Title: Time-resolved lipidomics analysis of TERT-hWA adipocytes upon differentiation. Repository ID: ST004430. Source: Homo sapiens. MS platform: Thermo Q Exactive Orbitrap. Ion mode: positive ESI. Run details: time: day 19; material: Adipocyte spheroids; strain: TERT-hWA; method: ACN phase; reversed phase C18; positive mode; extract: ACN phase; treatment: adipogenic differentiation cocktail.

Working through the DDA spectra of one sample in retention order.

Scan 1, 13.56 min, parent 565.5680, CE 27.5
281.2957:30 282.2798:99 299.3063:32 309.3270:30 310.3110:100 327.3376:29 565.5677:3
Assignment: Ion formula C36H73N2O2+; adduct and structure open. Class: Fatty Acyls.
Peak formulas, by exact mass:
565.5677 = precursor
327.3376 = C20H43N2O+
310.3110 = C20H40NO+
309.3270 = C20H41N2+
299.3063 = C18H39N2O+
282.2798 = C18H36NO+
281.2957 = C18H37N2+

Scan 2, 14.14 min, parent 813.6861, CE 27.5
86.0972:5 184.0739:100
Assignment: Lipid SM 42:2;O2 (C47H93N2O6P, [M+H]+); chains and positions are not fixed.
Peak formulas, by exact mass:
184.0739 = C5H15NO4P+
86.0972 = C5H12N+

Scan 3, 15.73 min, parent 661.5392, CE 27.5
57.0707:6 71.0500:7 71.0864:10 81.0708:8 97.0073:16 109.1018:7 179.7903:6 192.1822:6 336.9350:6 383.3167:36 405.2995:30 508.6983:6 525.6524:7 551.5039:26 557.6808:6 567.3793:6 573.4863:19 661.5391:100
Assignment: Tentative composition C39H74NaO6+.
Peak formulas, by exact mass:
661.5391 = precursor
573.4863 = C35H66NaO4+ loss of C4H8O2
405.2995 = C23H42NaO4+
383.3167 = C23H43O4+
109.1018 = C8H13+
81.0708 = C6H9+
71.0864 = C5H11+
71.0500 = C4H7O+
57.0707 = C4H9+

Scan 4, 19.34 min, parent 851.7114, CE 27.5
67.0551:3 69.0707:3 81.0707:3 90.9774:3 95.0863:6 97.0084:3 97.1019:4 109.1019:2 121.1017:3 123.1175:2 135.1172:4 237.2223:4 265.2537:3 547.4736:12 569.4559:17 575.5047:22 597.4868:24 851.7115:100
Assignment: C53H96NaO6+; most likely C53H96O6 as [M+Na]+. No structure assigned. Class: Glycerolipids.
Peak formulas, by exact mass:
851.7115 = precursor
597.4868 = C37H66NaO4+
575.5047 = C37H67O4+
569.4559 = C35H62NaO4+
547.4736 = C35H63O4+
265.2537 = C18H33O+
237.2223 = C16H29O+
135.1172 = C10H15+
123.1175 = C9H15+
121.1017 = C9H13+
109.1019 = C8H13+
97.1019 = C7H13+
95.0863 = C7H11+
81.0707 = C6H9+
69.0707 = C5H9+
67.0551 = C5H7+

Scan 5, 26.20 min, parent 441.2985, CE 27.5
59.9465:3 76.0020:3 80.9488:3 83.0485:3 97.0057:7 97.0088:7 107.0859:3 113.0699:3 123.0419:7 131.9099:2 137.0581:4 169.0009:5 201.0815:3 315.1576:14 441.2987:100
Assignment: C26H42NaO4+; most likely C26H42O4 as [M+Na]+. No structure assigned. This ion alone may not settle the call.
Peak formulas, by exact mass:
441.2987 = precursor
315.1576 = C17H24NaO4+
137.0581 = C6H10NaO2+
123.0419 = C5H8NaO2+
107.0859 = C8H11+
83.0485 = C5H7O+

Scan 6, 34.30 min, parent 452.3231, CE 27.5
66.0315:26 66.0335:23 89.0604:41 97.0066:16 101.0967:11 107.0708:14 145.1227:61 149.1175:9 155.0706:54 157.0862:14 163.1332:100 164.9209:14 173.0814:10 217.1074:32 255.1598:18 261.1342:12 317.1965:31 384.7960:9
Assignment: Ion formula C22H46NO8+; adduct and structure open.
Peak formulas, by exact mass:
217.1074 = C10H17O5+
173.0814 = C8H13O4+
163.1332 = C8H19O3+
157.0862 = C8H13O3+
155.0706 = C8H11O3+
149.1175 = C7H17O3+
145.1227 = C8H17O2+
107.0708 = C4H11O3+
101.0967 = C6H13O+
89.0604 = C4H9O2+
